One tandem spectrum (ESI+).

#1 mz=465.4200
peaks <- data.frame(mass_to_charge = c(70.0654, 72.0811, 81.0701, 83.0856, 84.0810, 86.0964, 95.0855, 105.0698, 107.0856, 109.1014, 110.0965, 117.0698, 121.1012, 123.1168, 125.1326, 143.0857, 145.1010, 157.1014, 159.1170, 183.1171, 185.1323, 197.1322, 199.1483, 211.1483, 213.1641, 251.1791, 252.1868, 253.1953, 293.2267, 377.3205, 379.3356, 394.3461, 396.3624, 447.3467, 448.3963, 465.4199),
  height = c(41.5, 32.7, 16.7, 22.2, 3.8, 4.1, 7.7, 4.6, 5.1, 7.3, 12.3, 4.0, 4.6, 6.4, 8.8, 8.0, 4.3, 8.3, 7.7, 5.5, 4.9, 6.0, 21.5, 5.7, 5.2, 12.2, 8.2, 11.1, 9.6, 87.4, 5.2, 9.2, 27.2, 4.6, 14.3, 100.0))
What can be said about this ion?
Formula C32H52N2 ([M+H]+), rings plus double bonds: 8. No structure assigned. Retention 591 s.
Peaks: 70.0654: C4H8N+; 72.0811: C4H10N+; 81.0701: C6H9+; 83.0856: C6H11+; 84.0810: C5H10N+; 86.0964: C5H12N+; 95.0855: C7H11+; 105.0698: C8H9+; 107.0856: C8H11+; 109.1014: C8H13+; 110.0965: C7H12N+; 117.0698: C9H9+; 121.1012: C9H13+; 123.1168: C9H15+; 125.1326: C9H17+; 143.0857: C11H11+; 145.1010: C11H13+; 157.1014: C12H13+; 159.1170: C12H15+; 183.1171: C14H15+; 185.1323: C14H17+; 197.1322: C15H17+; 199.1483: C15H19+; 211.1483: C16H19+; 213.1641: C16H21+; 251.1791: C19H23+; 253.1953: C19H25+; 293.2267: C22H29+; 377.3205: C28H41+ (loss of C4H12N2); 379.3356: C28H43+ (loss of C4H10N2); 394.3461: C28H44N+ (loss of C4H9N); 396.3624: C28H46N+ (loss of C4H7N); 465.4199: C32H53N2+ (precursor)

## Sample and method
Species: Ampelomyces
MS platform: Q Exactive
Study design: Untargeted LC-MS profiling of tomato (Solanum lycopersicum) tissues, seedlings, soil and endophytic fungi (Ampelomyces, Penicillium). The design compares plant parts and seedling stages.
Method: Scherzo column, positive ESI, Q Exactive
Extract: methanol-water (1:1)
Material: fungal Mycelia
Time: 1 month
Project: Tomato Endophyte Positive Mode
